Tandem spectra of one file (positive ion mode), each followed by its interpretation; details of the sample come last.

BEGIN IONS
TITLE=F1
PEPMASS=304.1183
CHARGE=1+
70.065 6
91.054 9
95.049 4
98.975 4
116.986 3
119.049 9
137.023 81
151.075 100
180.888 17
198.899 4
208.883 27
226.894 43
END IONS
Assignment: The ion is C16H18NO5+. Retention 3.8 min.
Peak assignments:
  70.065 = C4H8N+
  91.054 = C7H7+
  119.049 = C8H7O+
  137.023 = C7H5O3+
  151.075 = C9H11O2+

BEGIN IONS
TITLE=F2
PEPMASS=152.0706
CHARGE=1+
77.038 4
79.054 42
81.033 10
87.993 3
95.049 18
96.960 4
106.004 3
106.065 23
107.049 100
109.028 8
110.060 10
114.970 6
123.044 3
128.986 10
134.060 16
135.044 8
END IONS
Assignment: The ion is C8H10NO2+. Likely class: Phenols. Retention 3.8 min.
Peak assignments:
  77.038 = C6H5+
  79.054 = C6H7+
  81.033 = C5H5O+
  95.049 = C6H7O+
  106.065 = C7H8N+
  107.049 = C7H7O+
  109.028 = C6H5O2+
  110.060 = C6H8NO+
  134.060 = C8H8NO+
  135.044 = C8H7O2+

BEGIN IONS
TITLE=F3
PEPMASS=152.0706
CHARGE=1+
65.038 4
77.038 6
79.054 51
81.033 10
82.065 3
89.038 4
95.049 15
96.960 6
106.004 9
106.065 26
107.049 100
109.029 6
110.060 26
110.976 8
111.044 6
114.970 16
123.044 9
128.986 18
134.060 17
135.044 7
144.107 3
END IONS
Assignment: The ion is C8H10NO2+. Likely class: Phenols. Retention 3.7 min.
Peak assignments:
  65.038 = C5H5+
  77.038 = C6H5+
  79.054 = C6H7+
  81.033 = C5H5O+
  89.038 = C7H5+
  95.049 = C6H7O+
  106.065 = C7H8N+
  107.049 = C7H7O+
  109.029 = C6H5O2+
  110.060 = C6H8NO+
  111.044 = C6H7O2+
  123.044 = C7H7O2+
  134.060 = C8H8NO+
  135.044 = C8H7O2+

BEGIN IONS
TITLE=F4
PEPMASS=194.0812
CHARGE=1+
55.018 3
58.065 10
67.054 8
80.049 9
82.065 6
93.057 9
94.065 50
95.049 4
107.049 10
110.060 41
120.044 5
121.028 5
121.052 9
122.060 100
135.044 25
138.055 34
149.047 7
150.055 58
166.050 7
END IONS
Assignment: The ion is C10H12NO3+. Retention 3.1 min.
Peak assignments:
  58.065 = C3H8N+
  67.054 = C5H7+
  80.049 = C5H6N+
  82.065 = C5H8N+
  94.065 = C6H8N+
  107.049 = C7H7O+
  110.060 = C6H8NO+
  120.044 = C7H6NO+
  121.028 = C7H5O2+
  122.060 = C7H8NO+
  135.044 = C8H7O2+
  138.055 = C7H8NO2+
  150.055 = C8H8NO2+
  166.050 = C8H8NO3+

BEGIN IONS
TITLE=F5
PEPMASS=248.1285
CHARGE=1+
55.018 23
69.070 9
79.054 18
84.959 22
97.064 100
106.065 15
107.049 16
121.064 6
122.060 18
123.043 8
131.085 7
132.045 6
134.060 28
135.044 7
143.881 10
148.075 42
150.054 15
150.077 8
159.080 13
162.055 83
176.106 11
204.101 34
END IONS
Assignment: The ion is C14H18NO3+. Retention 3.0 min.
Peak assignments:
  55.018 = C3H3O+
  69.070 = C5H9+
  79.054 = C6H7+
  97.064 = C6H9O+
  106.065 = C7H8N+
  107.049 = C7H7O+
  121.064 = C8H9O+
  122.060 = C7H8NO+
  123.043 = C7H7O2+
  131.085 = C10H11+
  132.045 = C8H6NO+
  134.060 = C8H8NO+
  135.044 = C8H7O2+
  148.075 = C9H10NO+
  150.054 = C8H8NO2+
  159.080 = C11H11O+
  162.055 = C9H8NO2+
  176.106 = C11H14NO+
  204.101 = C12H14NO2+

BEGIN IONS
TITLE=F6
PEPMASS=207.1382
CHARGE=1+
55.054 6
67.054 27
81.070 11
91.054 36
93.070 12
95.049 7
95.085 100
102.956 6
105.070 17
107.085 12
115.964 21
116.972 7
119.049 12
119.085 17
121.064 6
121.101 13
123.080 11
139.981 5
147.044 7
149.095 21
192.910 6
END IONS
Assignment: The ion is C13H19O2+. Retention 3.7 min.
Peak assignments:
  55.054 = C4H7+
  67.054 = C5H7+
  81.070 = C6H9+
  91.054 = C7H7+
  93.070 = C7H9+
  95.049 = C6H7O+
  95.085 = C7H11+
  105.070 = C8H9+
  107.085 = C8H11+
  119.049 = C8H7O+
  119.085 = C9H11+
  121.064 = C8H9O+
  121.101 = C9H13+
  123.080 = C8H11O+
  149.095 = C10H13O+

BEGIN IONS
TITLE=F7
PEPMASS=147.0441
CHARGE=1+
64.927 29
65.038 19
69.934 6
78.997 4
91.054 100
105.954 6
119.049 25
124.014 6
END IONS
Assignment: The ion is C9H7O2+. Possibly formed in the source. Retention 3.7 min.
Peak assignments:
  65.038 = C5H5+
  91.054 = C7H7+
  119.049 = C8H7O+

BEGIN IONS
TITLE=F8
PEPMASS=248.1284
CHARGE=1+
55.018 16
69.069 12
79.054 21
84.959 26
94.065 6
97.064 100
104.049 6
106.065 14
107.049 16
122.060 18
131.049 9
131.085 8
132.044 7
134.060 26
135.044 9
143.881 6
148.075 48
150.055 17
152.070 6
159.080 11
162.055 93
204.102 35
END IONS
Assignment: The ion is C14H18NO3+. Retention 3.0 min.
Peak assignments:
  55.018 = C3H3O+
  69.069 = C5H9+
  79.054 = C6H7+
  94.065 = C6H8N+
  97.064 = C6H9O+
  104.049 = C7H6N+
  106.065 = C7H8N+
  107.049 = C7H7O+
  122.060 = C7H8NO+
  131.049 = C9H7O+
  131.085 = C10H11+
  132.044 = C8H6NO+
  134.060 = C8H8NO+
  135.044 = C8H7O2+
  148.075 = C9H10NO+
  150.055 = C8H8NO2+
  152.070 = C8H10NO2+
  159.080 = C11H11O+
  162.055 = C9H8NO2+
  204.102 = C12H14NO2+

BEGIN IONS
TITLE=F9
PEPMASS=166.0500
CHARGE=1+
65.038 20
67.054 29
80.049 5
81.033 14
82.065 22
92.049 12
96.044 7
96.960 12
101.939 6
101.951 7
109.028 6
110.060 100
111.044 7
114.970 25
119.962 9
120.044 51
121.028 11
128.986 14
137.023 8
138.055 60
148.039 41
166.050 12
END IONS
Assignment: The ion is C8H8NO3+. Retention 3.0 min.
Peak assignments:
  65.038 = C5H5+
  67.054 = C5H7+
  80.049 = C5H6N+
  81.033 = C5H5O+
  82.065 = C5H8N+
  92.049 = C6H6N+
  96.044 = C5H6NO+
  109.028 = C6H5O2+
  110.060 = C6H8NO+
  111.044 = C6H7O2+
  120.044 = C7H6NO+
  121.028 = C7H5O2+
  137.023 = C7H5O3+
  138.055 = C7H8NO2+
  148.039 = C8H6NO2+
  166.050 = C8H8NO3+ precursor

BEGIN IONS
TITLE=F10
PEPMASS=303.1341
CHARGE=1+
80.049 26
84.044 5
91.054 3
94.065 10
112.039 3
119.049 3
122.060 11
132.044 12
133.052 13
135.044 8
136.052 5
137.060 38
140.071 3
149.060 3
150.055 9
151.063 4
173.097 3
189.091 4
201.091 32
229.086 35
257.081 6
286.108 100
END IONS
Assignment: The ion is C16H19N2O4+. Retention 3.4 min.
Peak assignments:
  80.049 = C5H6N+
  84.044 = C4H6NO+
  94.065 = C6H8N+
  122.060 = C7H8NO+
  132.044 = C8H6NO+
  133.052 = C8H7NO+•
  135.044 = C8H7O2+
  137.060 = C8H9O2+
  150.055 = C8H8NO2+
  201.091 = C13H13O2+
  257.081 = C15H13O4+
  286.108 = C16H16NO4+

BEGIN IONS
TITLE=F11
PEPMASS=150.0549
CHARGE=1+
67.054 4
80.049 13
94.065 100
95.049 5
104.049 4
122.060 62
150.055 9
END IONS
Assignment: The ion is C8H8NO2+. Likely class: Pyridines and derivatives. Retention 3.0 min.
Peak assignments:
  67.054 = C5H7+
  80.049 = C5H6N+
  94.065 = C6H8N+
  95.049 = C6H7O+
  104.049 = C7H6N+
  122.060 = C7H8NO+
  150.055 = C8H8NO2+ precursor

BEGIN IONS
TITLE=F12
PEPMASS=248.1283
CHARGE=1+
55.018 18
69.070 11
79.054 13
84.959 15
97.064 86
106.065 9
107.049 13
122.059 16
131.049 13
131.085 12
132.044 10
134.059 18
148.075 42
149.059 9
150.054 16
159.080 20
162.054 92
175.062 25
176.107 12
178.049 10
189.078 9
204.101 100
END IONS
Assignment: The ion is C14H18NO3+. Retention 3.6 min.
Peak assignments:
  55.018 = C3H3O+
  69.070 = C5H9+
  79.054 = C6H7+
  97.064 = C6H9O+
  106.065 = C7H8N+
  107.049 = C7H7O+
  122.059 = C7H8NO+
  131.049 = C9H7O+
  131.085 = C10H11+
  132.044 = C8H6NO+
  134.059 = C8H8NO+
  148.075 = C9H10NO+
  149.059 = C9H9O2+
  150.054 = C8H8NO2+
  159.080 = C11H11O+
  162.054 = C9H8NO2+
  175.062 = C10H9NO2+•
  176.107 = C11H14NO+
  178.049 = C9H8NO3+
  204.101 = C12H14NO2+

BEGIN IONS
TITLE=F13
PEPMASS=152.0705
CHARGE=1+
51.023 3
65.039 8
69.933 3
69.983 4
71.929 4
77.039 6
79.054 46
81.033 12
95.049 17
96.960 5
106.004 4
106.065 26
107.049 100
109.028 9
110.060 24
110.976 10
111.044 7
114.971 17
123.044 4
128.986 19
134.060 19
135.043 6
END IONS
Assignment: The ion is C8H10NO2+. Retention 3.2 min.
Peak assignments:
  65.039 = C5H5+
  77.039 = C6H5+
  79.054 = C6H7+
  81.033 = C5H5O+
  95.049 = C6H7O+
  106.065 = C7H8N+
  107.049 = C7H7O+
  109.028 = C6H5O2+
  110.060 = C6H8NO+
  111.044 = C6H7O2+
  123.044 = C7H7O2+
  134.060 = C8H8NO+
  135.043 = C8H7O2+

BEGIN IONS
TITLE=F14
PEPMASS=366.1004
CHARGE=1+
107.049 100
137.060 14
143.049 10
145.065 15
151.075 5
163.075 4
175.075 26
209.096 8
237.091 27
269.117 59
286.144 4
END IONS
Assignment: The ion is C17H20NO6S+. Likely class: Isoquinolines and derivatives. Retention 3.7 min.
Peak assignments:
  107.049 = C7H7O+
  137.060 = C8H9O2+
  143.049 = C10H7O+
  145.065 = C10H9O+
  151.075 = C9H11O2+
  175.075 = C11H11O2+
  209.096 = C15H13O+
  237.091 = C16H13O2+
  269.117 = C17H17O3+

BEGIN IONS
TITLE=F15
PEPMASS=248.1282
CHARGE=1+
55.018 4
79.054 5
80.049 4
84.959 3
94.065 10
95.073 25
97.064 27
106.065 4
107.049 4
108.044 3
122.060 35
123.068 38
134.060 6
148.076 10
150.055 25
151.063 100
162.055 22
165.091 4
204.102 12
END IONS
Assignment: Likely formula C14H17NO3 ([M+H]+, ion C14H18NO3+). Retention 3.7 min.
Peak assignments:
  79.054 = C6H7+
  80.049 = C5H6N+
  94.065 = C6H8N+
  97.064 = C6H9O+
  122.060 = C7H8NO+
  123.068 = C7H9NO+•
  134.060 = C8H8NO+
  148.076 = C9H10NO+
  150.055 = C8H8NO2+
  151.063 = C8H9NO2+•
  162.055 = C9H8NO2+
  204.102 = C12H14NO2+
Chance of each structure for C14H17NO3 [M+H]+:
  Cc1ncc2c(c1O)C(C1CCCCC1=O)OC2: 0.28
  C#CCOc1c(C)ncc2c1COC(C)(C)OC2: 0.05
  something else: 0.67

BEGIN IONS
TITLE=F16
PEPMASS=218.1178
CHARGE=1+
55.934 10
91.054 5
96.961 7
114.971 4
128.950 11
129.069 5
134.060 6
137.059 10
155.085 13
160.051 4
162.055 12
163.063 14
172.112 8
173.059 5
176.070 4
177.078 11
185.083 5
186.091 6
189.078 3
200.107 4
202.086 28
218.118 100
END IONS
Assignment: Tentative composition C13H16NO2+. Retention 3.4 min.
Peak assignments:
  91.054 = C7H7+
  129.069 = C10H9+
  134.060 = C8H8NO+
  137.059 = C8H9O2+
  155.085 = C12H11+
  160.051 = C10H8O2+•
  162.055 = C9H8NO2+
  163.063 = C9H9NO2+•
  172.112 = C12H14N+
  173.059 = C11H9O2+
  176.070 = C10H10NO2+
  177.078 = C10H11NO2+•
  185.083 = C12H11NO+•
  186.091 = C12H12NO+
  189.078 = C11H11NO2+•
  200.107 = C13H14NO+
  202.086 = C12H12NO2+
  218.118 = C13H16NO2+ precursor

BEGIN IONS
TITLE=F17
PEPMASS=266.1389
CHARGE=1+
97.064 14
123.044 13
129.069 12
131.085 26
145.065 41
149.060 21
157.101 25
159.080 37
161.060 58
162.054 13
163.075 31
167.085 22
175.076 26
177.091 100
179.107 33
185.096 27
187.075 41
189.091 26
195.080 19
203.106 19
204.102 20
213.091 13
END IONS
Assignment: The ion is C14H20NO4+. Retention 3.0 min.
Peak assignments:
  97.064 = C6H9O+
  123.044 = C7H7O2+
  129.069 = C10H9+
  131.085 = C10H11+
  145.065 = C10H9O+
  149.060 = C9H9O2+
  157.101 = C12H13+
  159.080 = C11H11O+
  161.060 = C10H9O2+
  162.054 = C9H8NO2+
  163.075 = C10H11O2+
  167.085 = C13H11+
  175.076 = C11H11O2+
  177.091 = C11H13O2+
  179.107 = C11H15O2+
  185.096 = C13H13O+
  187.075 = C12H11O2+
  189.091 = C12H13O2+
  195.080 = C14H11O+
  203.106 = C13H15O2+
  204.102 = C12H14NO2+
  213.091 = C14H13O2+

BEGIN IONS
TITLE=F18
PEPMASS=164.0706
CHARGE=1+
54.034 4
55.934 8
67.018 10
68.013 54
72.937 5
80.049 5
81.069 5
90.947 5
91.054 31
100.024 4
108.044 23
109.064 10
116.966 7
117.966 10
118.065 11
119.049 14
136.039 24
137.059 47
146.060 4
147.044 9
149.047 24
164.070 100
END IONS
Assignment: The ion is C9H10NO2+. Retention 3.1 min.
Peak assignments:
  54.034 = C3H4N+
  67.018 = C4H3O+
  68.013 = C3H2NO+
  80.049 = C5H6N+
  81.069 = C6H9+
  91.054 = C7H7+
  108.044 = C6H6NO+
  109.064 = C7H9O+
  118.065 = C8H8N+
  119.049 = C8H7O+
  136.039 = C7H6NO2+
  137.059 = C8H9O2+
  146.060 = C9H8NO+
  147.044 = C9H7O2+
  149.047 = C8H7NO2+•
  164.070 = C9H10NO2+ precursor

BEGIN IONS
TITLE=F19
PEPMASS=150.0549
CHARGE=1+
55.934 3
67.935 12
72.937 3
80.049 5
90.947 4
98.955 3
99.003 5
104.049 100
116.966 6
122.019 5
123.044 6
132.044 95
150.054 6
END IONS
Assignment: Likely formula C8H7NO2 ([M+H]+, ion C8H8NO2+). Retention 3.2 min.
Peak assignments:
  80.049 = C5H6N+
  104.049 = C7H6N+
  123.044 = C7H7O2+
  132.044 = C8H6NO+
  150.054 = C8H8NO2+ precursor
Chance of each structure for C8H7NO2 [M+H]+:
  5,6-Dihydroxyindole, Oc1cc2cc[nH]c2cc1O: 0.27
  3H-indole-2,3-diol, OC1=Nc2ccccc2C1O: 0.04
  something else: 0.69

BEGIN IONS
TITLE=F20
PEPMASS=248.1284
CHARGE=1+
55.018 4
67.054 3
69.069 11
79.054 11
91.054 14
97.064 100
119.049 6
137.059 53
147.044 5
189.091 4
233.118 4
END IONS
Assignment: The ion is C14H18NO3+. Retention 3.8 min.
Peak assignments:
  55.018 = C3H3O+
  69.069 = C5H9+
  79.054 = C6H7+
  91.054 = C7H7+
  97.064 = C6H9O+
  119.049 = C8H7O+
  137.059 = C8H9O2+
  147.044 = C9H7O2+
  189.091 = C12H13O2+

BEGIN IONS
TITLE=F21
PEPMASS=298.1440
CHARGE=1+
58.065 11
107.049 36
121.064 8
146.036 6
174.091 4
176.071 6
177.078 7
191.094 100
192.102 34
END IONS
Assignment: Likely formula C18H20NO3 ([M]+, ion C18H20NO3+). Retention 3.5 min.
Peak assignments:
  58.065 = C3H8N+
  107.049 = C7H7O+
  121.064 = C8H9O+
  174.091 = C11H12NO+
  176.071 = C10H10NO2+
  191.094 = C11H13NO2+•
  192.102 = C11H14NO2+
Chance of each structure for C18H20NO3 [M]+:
  C[N+]1(C)C=Cc2cc(O)c(O)cc2C1Cc1ccc(O)cc1: 0.50
  something else: 0.50

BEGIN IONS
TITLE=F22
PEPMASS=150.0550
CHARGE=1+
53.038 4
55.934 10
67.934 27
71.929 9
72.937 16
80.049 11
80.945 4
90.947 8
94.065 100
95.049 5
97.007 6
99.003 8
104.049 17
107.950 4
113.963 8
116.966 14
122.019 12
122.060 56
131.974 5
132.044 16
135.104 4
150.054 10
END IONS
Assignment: The ion is C8H8NO2+. Retention 3.1 min.
Peak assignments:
  53.038 = C4H5+
  80.049 = C5H6N+
  94.065 = C6H8N+
  95.049 = C6H7O+
  104.049 = C7H6N+
  122.060 = C7H8NO+
  132.044 = C8H6NO+
  150.054 = C8H8NO2+ precursor

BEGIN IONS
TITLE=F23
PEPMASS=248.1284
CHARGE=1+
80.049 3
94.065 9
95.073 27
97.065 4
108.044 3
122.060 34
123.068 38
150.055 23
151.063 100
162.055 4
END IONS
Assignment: Likely formula C14H17NO3 ([M+H]+, ion C14H18NO3+). Retention 3.7 min.
Peak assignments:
  94.065 = C6H8N+
  97.065 = C6H9O+
  122.060 = C7H8NO+
  123.068 = C7H9NO+•
  150.055 = C8H8NO2+
  151.063 = C8H9NO2+•
Chance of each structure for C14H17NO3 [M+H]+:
  Cc1ncc2c(c1O)C(C1CCCCC1=O)OC2: 0.28
  C#CCOc1c(C)ncc2c1COC(C)(C)OC2: 0.05
  something else: 0.67

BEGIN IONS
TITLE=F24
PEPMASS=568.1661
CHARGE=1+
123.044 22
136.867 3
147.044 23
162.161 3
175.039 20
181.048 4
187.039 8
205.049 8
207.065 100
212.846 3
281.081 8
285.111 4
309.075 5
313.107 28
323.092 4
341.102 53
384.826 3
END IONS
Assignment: Tentative composition C25H30NO14+. Retention 3.1 min.
Peak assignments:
  123.044 = C7H7O2+
  147.044 = C9H7O2+
  175.039 = C10H7O3+
  187.039 = C11H7O3+
  205.049 = C11H9O4+
  207.065 = C11H11O4+
  309.075 = C18H13O5+
  313.107 = C18H17O5+
  341.102 = C19H17O6+

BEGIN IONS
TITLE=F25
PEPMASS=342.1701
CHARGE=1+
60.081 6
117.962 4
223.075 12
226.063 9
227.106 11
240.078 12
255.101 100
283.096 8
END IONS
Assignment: The ion is C20H24NO4+. Retention 3.7 min.
Peak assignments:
  60.081 = C3H10N+
  223.075 = C15H11O2+
  227.106 = C15H15O2+
  240.078 = C15H12O3+•
  255.101 = C16H15O3+
  283.096 = C17H15O4+

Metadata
Sample origin: Piper fimbriulatum
Study design: Test dataset for a metabolomics workshop on feature-based molecular networking. Extracts of three Piper species were analysed by untargeted LC-MS/MS with blanks and system suitability runs.
Method: Orbitrap ID-X, LC-MS/MS
Study: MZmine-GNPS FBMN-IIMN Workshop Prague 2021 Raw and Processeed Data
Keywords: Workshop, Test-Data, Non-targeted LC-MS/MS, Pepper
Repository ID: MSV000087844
